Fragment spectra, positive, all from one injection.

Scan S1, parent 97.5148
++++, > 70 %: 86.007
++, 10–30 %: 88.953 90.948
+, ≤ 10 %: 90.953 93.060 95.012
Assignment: Unassigned. tR 120 s.

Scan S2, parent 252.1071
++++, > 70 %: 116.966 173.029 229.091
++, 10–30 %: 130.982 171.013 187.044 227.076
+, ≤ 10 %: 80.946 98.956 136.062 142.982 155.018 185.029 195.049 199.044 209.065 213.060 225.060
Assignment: No annotation. tR 57 s.

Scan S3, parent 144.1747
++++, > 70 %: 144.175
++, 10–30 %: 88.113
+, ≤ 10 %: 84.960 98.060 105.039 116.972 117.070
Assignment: Ion C9H22N+, likely [M+H]+ of C9H21N; structure open. Class: Organonitrogen compounds. tR 30 s.
Fragment ions: 88.113 = C5H14N+ (C4H8 lost); 144.175 = precursor

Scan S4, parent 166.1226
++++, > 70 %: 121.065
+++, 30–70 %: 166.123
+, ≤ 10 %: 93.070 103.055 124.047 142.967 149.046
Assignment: The ion is C10H16NO+. tR 22 s.
Fragment ions: 121.065 = C8H9O+ (C2H7N lost); 166.123 = precursor

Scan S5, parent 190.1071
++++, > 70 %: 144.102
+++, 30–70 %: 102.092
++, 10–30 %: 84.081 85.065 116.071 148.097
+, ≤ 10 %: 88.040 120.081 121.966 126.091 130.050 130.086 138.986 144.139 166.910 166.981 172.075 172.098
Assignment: The ion is C8H16NO4+. tR 23 s.
Fragment ions: 84.081 = C5H10N+ (C3H6O4 lost); 85.065 = C5H9O+ (C3H7NO3 lost); 102.092 = C5H12NO+ (C3H4O3 lost); 116.071 = C5H10NO2+ (C3H6O2 lost); 144.102 = C7H14NO2+ (CH2O2 lost); 148.097 = C6H14NO3+ (C2H2O lost)

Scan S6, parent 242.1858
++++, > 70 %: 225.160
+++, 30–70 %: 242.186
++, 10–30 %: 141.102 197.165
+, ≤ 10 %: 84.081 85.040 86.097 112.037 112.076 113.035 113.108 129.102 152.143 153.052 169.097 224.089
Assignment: Ion C12H24N3O2+, likely [M+H]+ of C12H23N3O2; structure open. tR 26 s.
Fragment ions: 84.081 = C5H10N+ (C7H14N2O2 lost); 86.097 = C5H12N+ (C7H12N2O2 lost); 129.102 = C6H13N2O+ (C6H11NO lost); 141.102 = C7H13N2O+ (C5H11NO lost); 197.165 = C11H21N2O+ (CH3NO lost); 225.160 = C12H21N2O2+ (NH3 lost); 242.186 = precursor
Chance of each structure for C12H23N3O2 [M+H]+: 3-(4-aminobutyl)-6-(2-methylpropyl)piperazine-2,5-dione, CC(C)CC1NC(=O)C(CCCCN)NC1=O: 0.40; 3-(4-aminobutyl)-6-[(2S)-butan-2-yl]piperazine-2,5-dione, CCC(C)C1NC(=O)C(CCCCN)NC1=O (in silico): 0.10; not listed: 0.50

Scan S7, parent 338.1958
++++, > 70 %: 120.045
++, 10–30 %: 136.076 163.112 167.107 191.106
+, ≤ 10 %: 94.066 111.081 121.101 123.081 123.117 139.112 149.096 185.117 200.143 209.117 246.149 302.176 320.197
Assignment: [M+H]+, C18H27NO5, CC(CC(C)C(O)C(C)C(=O)O)C(O)CC(=O)c1ccc(N)cc1, 9-(4-Aminophenyl)-3,7-dihydroxy-2,4,6-trimethyl-9-oxo-nonanoic acid [level 2] Stereochemistry is not determined. Class: Organooxygen compounds. tR 33 s.
Fragment ions: 94.066 = C6H8N+ (piece *c1ccc(N)cc1); 111.081 = C7H11O+; 120.045 = C7H6NO+ (piece *C(=O)c1ccc(N)cc1); 121.101 = C9H13+; 123.081 = C8H11O+; 123.117 = C9H15+; 136.076 = C8H10NO+ (piece *CC(=O)c1ccc(N)cc1); 139.112 = C9H15O+ (C9H13NO4 lost); 149.096 = C10H13O+ (C8H15NO4 lost); 163.112 = C11H15O+ (C7H13NO4 lost); 167.107 = C10H15O2+ (C8H13NO3 lost); 185.117 = C10H17O3+ (C8H11NO2 lost); 191.106 = C12H15O2+ (C6H13NO3 lost); 200.143 = C14H18N+ (C4H10O5 lost); 209.117 = C12H17O3+ (C6H11NO2 lost); 246.149 = C15H20NO2+ (C3H8O3 lost); 302.176 = C18H24NO3+ (2 H2O lost)

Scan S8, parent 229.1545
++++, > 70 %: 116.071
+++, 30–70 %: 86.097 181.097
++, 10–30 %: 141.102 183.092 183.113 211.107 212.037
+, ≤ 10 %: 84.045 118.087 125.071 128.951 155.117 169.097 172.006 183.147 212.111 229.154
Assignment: Ion C11H21N2O3+, likely [M+H]+ of C11H20N2O3; structure open. Class: Carboxylic acids and derivatives. tR 30 s.
Fragment ions: 84.045 = C4H6NO+ (C7H15NO2 lost); 86.097 = C5H12N+ (C6H9NO3 lost); 116.071 = C5H10NO2+ (C6H11NO lost); 118.087 = C5H12NO2+ (C6H9NO lost); 141.102 = C7H13N2O+ (C4H8O2 lost); 155.117 = C8H15N2O+ (C3H6O2 lost); 169.097 = C8H13N2O2+ (C3H8O lost); 181.097 = C9H13N2O2+ (C2H8O lost); 183.113 = C9H15N2O2+ (C2H6O lost); 229.154 = precursor
Chance of each structure for C11H20N2O3 [M+H]+: H-Ile-Pro-OH, CCC(C)C(N)C(=O)N1CCCC1C(=O)O: 0.23; Leucylproline, CC(C)CC(N)C(=O)N1CCCC1C(=O)O: 0.06; not listed: 0.71

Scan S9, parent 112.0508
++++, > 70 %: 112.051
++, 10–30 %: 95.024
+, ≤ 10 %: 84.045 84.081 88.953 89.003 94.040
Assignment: Ion C4H6N3O+, likely [M+H]+ of C4H5N3O; structure open. tR 23 s.
Fragment ions: 94.040 = C4H4N3+ (H2O lost); 95.024 = C4H3N2O+ (NH3 lost); 112.051 = precursor
Chance of each structure for C4H5N3O [M+H]+: Cytosine, N=c1ccnc(O)[nH]1: 0.48; not listed: 0.52

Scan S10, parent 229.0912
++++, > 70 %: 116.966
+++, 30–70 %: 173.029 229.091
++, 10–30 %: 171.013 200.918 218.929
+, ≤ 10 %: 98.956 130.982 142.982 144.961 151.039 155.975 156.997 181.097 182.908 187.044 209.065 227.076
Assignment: No annotation. tR 57 s.

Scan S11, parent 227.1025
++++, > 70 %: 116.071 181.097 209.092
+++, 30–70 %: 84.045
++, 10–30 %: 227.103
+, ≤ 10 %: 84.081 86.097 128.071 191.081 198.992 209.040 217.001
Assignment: The ion is C10H15N2O4+. Class: Carboxylic acids and derivatives. May be an in-source fragment. tR 26 s.
Fragment ions: 84.045 = C4H6NO+ (C6H9NO3 lost); 116.071 = C5H10NO2+ (C5H5NO2 lost); 128.071 = C6H10NO2+ (C4H5NO2 lost); 181.097 = C9H13N2O2+ (CH2O2 lost); 209.092 = C10H13N2O3+ (H2O lost); 227.103 = precursor

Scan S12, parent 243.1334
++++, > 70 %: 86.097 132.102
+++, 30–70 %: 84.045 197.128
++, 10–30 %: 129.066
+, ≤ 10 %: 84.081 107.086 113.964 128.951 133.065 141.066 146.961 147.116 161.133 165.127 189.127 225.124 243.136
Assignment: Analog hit: Pyroglutamylvaline | CC(C)C(NC(=O)C1CCC(=O)N1)C(=O)O | [M+H]+ | delta +14.0157 | +CH2. So [M+H]+ of C11H18N2O4. Treat the relationship as a lead only. tR 32 s.
Fragment ions: 84.045 = C4H6NO+ (C7H13NO3 lost); 84.081 = C5H10N+ (C6H9NO4 lost); 86.097 = C5H12N+ (C6H7NO4 lost); 129.066 = C5H9N2O2+ (C6H10O2 lost); 132.102 = C6H14NO2+ (C5H5NO2 lost); 197.128 = C10H17N2O2+ (CH2O2 lost); 225.124 = C11H17N2O3+ (H2O lost); 243.136 = precursor

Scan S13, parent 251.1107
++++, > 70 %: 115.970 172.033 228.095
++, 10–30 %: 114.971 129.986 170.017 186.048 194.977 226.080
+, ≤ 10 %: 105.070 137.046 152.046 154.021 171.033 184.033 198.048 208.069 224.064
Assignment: Unknown. tR 41 s.

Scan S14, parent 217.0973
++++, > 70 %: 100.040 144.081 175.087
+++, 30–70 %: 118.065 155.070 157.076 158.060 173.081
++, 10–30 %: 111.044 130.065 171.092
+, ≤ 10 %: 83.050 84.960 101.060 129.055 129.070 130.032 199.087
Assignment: The ion is C12H13N2O2+. Class: Indoles and derivatives. tR 35 s.
Fragment ions: 83.050 = C5H7O+ (C7H6N2O lost); 100.040 = C4H6NO2+ (C8H7N lost); 101.060 = C5H9O2+ (C7H4N2 lost); 111.044 = C6H7O2+ (C6H6N2 lost); 118.065 = C8H8N+ (C4H5NO2 lost); 129.070 = C10H9+ (C2H4N2O2 lost); 130.065 = C9H8N+ (C3H5NO2 lost); 144.081 = C10H10N+ (C2H3NO2 lost); 157.076 = C10H9N2+ (C2H4O2 lost); 158.060 = C10H8NO+ (C2H5NO lost); 171.092 = C11H11N2+ (CH2O2 lost); 175.087 = C10H11N2O+ (C2H2O lost); 199.087 = C12H11N2O+ (H2O lost)

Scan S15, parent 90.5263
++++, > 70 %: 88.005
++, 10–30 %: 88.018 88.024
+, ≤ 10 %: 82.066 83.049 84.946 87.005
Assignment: Not annotated. tR 26 s.

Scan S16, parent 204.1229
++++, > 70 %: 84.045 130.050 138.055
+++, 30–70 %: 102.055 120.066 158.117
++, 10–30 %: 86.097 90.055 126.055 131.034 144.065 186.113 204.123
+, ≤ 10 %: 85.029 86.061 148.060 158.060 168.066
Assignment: The ion is C9H18NO4+. Class: Carboxylic acids and derivatives. tR 31 s.
Fragment ions: 84.045 = C4H6NO+ (C5H12O3 lost); 85.029 = C4H5O2+ (C5H13NO2 lost); 86.061 = C4H8NO+ (C5H10O3 lost); 86.097 = C5H12N+ (C4H6O4 lost); 90.055 = C3H8NO2+ (C6H10O2 lost); 102.055 = C4H8NO2+ (C5H10O2 lost); 120.066 = C4H10NO3+ (C5H8O lost); 126.055 = C6H8NO2+ (C3H10O2 lost); 130.050 = C5H8NO3+ (C4H10O lost); 131.034 = C5H7O4+ (C4H11N lost); 138.055 = C7H8NO2+ (C2H10O2 lost); 144.065 = C6H10NO3+ (C3H8O lost); 148.060 = C5H10NO4+ (C4H8 lost); 158.117 = C8H16NO2+ (CH2O2 lost); 186.113 = C9H16NO3+ (H2O lost); 204.123 = precursor

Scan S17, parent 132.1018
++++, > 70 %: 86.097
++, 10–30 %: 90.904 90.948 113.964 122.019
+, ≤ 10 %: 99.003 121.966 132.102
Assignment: Ion C6H14NO2+, likely [M+H]+ of C6H13NO2; structure open. Class: Carboxylic acids and derivatives. tR 68 s.
Fragment ions: 86.097 = C5H12N+ (CH2O2 lost); 132.102 = precursor
Chance of each structure for C6H13NO2 [M+H]+: Leucine, CC(C)CC(N)C(=O)O: 0.27; Isoleucine, CCC(C)C(N)C(=O)O: 0.10; not listed: 0.63

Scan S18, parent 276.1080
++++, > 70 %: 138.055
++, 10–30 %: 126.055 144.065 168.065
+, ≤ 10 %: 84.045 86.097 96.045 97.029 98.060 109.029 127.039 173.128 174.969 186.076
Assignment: The ion is C11H18NO7+. Class: Organooxygen compounds. tR 25 s.
Fragment ions: 98.060 = C5H8NO+ (C6H10O6 lost); 126.055 = C6H8NO2+ (C5H10O5 lost); 138.055 = C7H8NO2+ (C4H10O5 lost); 144.065 = C6H10NO3+ (C5H8O4 lost); 168.065 = C8H10NO3+ (C3H8O4 lost); 186.076 = C8H12NO4+ (C3H6O3 lost)

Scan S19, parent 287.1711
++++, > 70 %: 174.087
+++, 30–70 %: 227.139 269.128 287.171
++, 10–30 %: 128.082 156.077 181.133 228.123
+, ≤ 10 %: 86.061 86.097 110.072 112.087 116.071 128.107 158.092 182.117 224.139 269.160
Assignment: Ion C12H23N4O4+, likely [M+H]+ of C12H22N4O4; structure open. Class: Carboxylic acids and derivatives. tR 29 s.
Fragment ions: 86.061 = C4H8NO+; 86.097 = C5H12N+; 110.072 = C5H8N3+ (C7H15NO4 lost); 112.087 = C5H10N3+ (C7H13NO4 lost); 116.071 = C5H10NO2+ (C7H13N3O2 lost); 128.082 = C5H10N3O+ (C7H13NO3 lost); 128.107 = C7H14NO+ (C5H9N3O3 lost); 156.077 = C6H10N3O2+ (C6H13NO2 lost); 174.087 = C6H12N3O3+ (C6H11NO lost); 181.133 = C10H17N2O+ (C2H6N2O3 lost); 182.117 = C10H16NO2+ (C2H7N3O2 lost); 224.139 = C11H18N3O2+ (CH5NO2 lost); 227.139 = C11H19N2O3+ (CH4N2O lost); 228.123 = C11H18NO4+ (CH5N3 lost); 287.171 = precursor

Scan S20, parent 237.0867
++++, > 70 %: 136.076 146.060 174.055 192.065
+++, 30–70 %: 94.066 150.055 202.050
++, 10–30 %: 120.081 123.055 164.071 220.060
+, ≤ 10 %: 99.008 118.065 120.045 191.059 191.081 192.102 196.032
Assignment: C11H12N2O4, seen as [M+H]+. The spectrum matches Formylkynurenine, NC(CC(=O)c1ccccc1NC=O)C(=O)O (MSI level 2). Compound class: Organic oxygen compounds / Organooxygen compounds. tR 27 s.
Fragment ions: 94.066 = C6H8N+ (C5H5NO4 lost); 99.008 = C4H3O3+ (C7H10N2O lost); 118.065 = C8H8N+ (C3H5NO4 lost); 120.045 = C7H6NO+ (piece *c1ccccc1NC=O); 136.076 = C8H10NO+ (C3H3NO3 lost); 146.060 = C9H8NO+ (C2H5NO3 lost); 150.055 = C8H8NO2+ (piece *C(=O)c1ccccc1NC=O); 164.071 = C9H10NO2+ (piece *CC(=O)c1ccccc1NC=O); 174.055 = C10H8NO2+ (CH5NO2 lost); 191.081 = C10H11N2O2+ (CH2O2 lost); 192.065 = C10H10NO3+ (CH3NO lost); 202.050 = C11H8NO3+ (H2O + NH3 lost); 220.060 = C11H10NO4+ (NH3 lost)

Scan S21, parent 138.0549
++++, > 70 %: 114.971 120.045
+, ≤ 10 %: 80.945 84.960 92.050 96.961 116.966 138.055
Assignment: The ion is C7H8NO2+. tR 139 s.
Fragment ions: 92.050 = C6H6N+ (CH2O2 lost); 120.045 = C7H6NO+ (H2O lost); 138.055 = precursor

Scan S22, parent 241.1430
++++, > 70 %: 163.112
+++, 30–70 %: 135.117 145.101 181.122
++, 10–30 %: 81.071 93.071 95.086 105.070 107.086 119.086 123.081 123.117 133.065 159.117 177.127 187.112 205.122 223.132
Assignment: Ion C13H21O4+, likely [M+H]+ of C13H20O4; structure open. tR 35 s.
Fragment ions: 81.071 = C6H9+ (C7H12O4 lost); 93.071 = C7H9+ (C6H12O4 lost); 95.086 = C7H11+ (C6H10O4 lost); 105.070 = C8H9+ (C5H12O4 lost); 107.086 = C8H11+ (C5H10O4 lost); 119.086 = C9H11+ (C4H10O4 lost); 123.081 = C8H11O+ (C5H10O3 lost); 123.117 = C9H15+ (C4H6O4 lost); 135.117 = C10H15+ (C3H6O4 lost); 145.101 = C11H13+ (C2H8O4 lost); 159.117 = C12H15+ (CH6O4 lost); 163.112 = C11H15O+ (C2H6O3 lost); 177.127 = C12H17O+ (CH2O2 + H2O lost); 181.122 = C11H17O2+ (C2H4O2 lost); 187.112 = C13H15O+ (3 H2O lost); 223.132 = C13H19O3+ (H2O lost)

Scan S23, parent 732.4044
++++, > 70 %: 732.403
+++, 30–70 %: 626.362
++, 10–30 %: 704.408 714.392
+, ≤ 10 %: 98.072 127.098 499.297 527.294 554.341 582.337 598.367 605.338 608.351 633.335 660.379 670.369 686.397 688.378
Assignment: Best formula C43H50FN7O3 as [M+H]+; not identified further. tR 32 s.
Fragment ions: 98.072 = C4H8N3+; 688.378 = C41H47FN7O2+ (C2H4O lost); 704.408 = C42H51FN7O2+ (CO lost); 714.392 = C43H49FN7O2+ (H2O lost); 732.403 = precursor

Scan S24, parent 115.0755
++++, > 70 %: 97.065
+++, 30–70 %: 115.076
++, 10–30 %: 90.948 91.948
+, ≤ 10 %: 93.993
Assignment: Ion C6H11O2+, likely [M+H]+ of C6H10O2; structure open. tR 95 s.
Fragment ions: 97.065 = C6H9O+ (H2O lost); 115.076 = precursor
Chance of each structure for C6H10O2 [M+H]+: 2-Hexenoic acid, CCCC=CC(=O)O: 0.13; Hexane-2,5-dione, CC(=O)CCC(C)=O: 0.07; 4-Methyl-2-pentenoic acid, CC(C)C=CC(=O)O: 0.04; 5-Hexanolide, CC1CCCC(=O)O1: 0.04; Cyclopentanecarboxylic acid, O=C(O)C1CCCC1: 0.03; not listed: 0.69

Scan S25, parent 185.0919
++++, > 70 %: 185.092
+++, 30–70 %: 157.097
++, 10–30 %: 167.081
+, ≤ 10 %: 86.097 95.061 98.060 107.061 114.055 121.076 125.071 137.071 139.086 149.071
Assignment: The ion is C8H13N2O3+. tR 20 s.
Fragment ions: 98.060 = C5H8NO+ (C3H5NO2 lost); 125.071 = C6H9N2O+ (C2H4O2 lost); 137.071 = C7H9N2O+ (CH4O2 lost); 139.086 = C7H11N2O+ (CH2O2 lost); 149.071 = C8H9N2O+ (2 H2O lost); 157.097 = C7H13N2O2+ (CO lost); 167.081 = C8H11N2O2+ (H2O lost); 185.092 = precursor

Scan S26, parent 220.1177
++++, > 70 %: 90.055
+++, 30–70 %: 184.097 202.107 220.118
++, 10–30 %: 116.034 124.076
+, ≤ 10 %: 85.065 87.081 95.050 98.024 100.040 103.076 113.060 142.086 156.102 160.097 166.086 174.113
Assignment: [M+H]+, C9H17NO5, CC(C)(CO)C(O)C(=O)NCCC(=O)O, pantothenic acid [level 2]. Class: Organic oxygen compounds / Organooxygen compounds. tR 26 s.
Fragment ions: 85.065 = C5H9O+ (C4H9NO4 lost); 87.081 = C5H11O+ (C4H7NO4 lost); 90.055 = C3H8NO2+ (C6H10O3 lost); 95.050 = C6H7O+ (C3H11NO4 lost); 98.024 = C4H4NO2+ (C5H14O3 lost); 100.040 = C4H6NO2+ (C5H12O3 lost); 103.076 = C5H11O2+ (piece *C(O)C(C)(C)CO); 113.060 = C6H9O2+ (C3H9NO3 lost); 116.034 = C4H6NO3+ (piece *C(=O)NCCC(=O)O); 124.076 = C7H10NO+ (C2H8O4 lost); 142.086 = C7H12NO2+ (C2H6O3 lost); 156.102 = C8H14NO2+ (CH2O2 + H2O lost); 160.097 = C7H14NO3+ (piece *CNC(=O)C(O)C(C)(C)CO); 166.086 = C9H12NO2+ (3 H2O lost); 174.113 = C8H16NO3+ (CH2O2 lost); 184.097 = C9H14NO3+ (2 H2O lost); 202.107 = C9H16NO4+ (H2O lost); 220.118 = precursor

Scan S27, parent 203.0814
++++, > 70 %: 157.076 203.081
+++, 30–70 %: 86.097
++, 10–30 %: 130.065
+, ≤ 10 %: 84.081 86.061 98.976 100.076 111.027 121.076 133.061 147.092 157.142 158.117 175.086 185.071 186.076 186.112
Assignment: The ion is C11H11N2O2+. tR 23 s.
Fragment ions: 121.076 = C7H9N2+ (C4H2O2 lost); 130.065 = C9H8N+ (C2H3NO2 lost); 147.092 = C9H11N2+ (C2O2 lost); 157.076 = C10H9N2+ (CH2O2 lost); 185.071 = C11H9N2O+ (H2O lost); 203.081 = precursor
Chance of each structure for C11H10N2O2 [M+H]+: Imino-tryptophan, N=C(Cc1c[nH]c2ccccc12)C(=O)O: 0.06; 1,2,3,6-tetrahydropyrrolo[3,2-e]indole-2-carboxylic acid, O=C(O)C1Cc2c(ccc3[nH]ccc23)N1: 0.04; not listed: 0.90

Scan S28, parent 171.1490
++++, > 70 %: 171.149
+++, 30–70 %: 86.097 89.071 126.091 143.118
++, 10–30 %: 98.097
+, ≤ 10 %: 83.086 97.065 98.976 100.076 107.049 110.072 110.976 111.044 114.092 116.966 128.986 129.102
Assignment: Ion C9H19N2O+, likely [M+H]+ of C9H18N2O; structure open. tR 28 s.
Fragment ions: 83.086 = C6H11+ (C3H8N2O lost); 86.097 = C5H12N+ (C4H7NO lost); 89.071 = C3H9N2O+ (C6H10 lost); 97.065 = C6H9O+ (C3H10N2 lost); 98.097 = C6H12N+ (C3H7NO lost); 100.076 = C5H10NO+ (C4H9N lost); 114.092 = C6H12NO+ (C3H7N lost); 126.091 = C7H12NO+ (C2H7N lost); 129.102 = C6H13N2O+ (C3H6 lost); 143.118 = C7H15N2O+ (C2H4 lost); 171.149 = precursor

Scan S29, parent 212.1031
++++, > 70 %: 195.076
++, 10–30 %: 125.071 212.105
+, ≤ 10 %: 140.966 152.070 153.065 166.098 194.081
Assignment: Ion C9H14N3O3+, likely [M+H]+ of C9H13N3O3; structure open. Class: Carboxylic acids and derivatives. tR 22 s.
Fragment ions: 125.071 = C6H9N2O+ (C3H5NO2 lost); 166.098 = C8H12N3O+ (CH2O2 lost); 195.076 = C9H11N2O3+ (NH3 lost); 212.105 = precursor
Chance of each structure for C9H13N3O3 [M+H]+: NC(=O)CC1NC(=O)C2CCCN2C1=O (in silico): 0.21; not listed: 0.79

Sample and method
Species: Streptomyces albus
Instrument: Q Exactive
Preparation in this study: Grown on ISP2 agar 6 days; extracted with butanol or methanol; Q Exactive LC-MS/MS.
Strain: J1074
Medium: ISP2 agar
Time: 6 days
Project: Streptomyces albus J1074
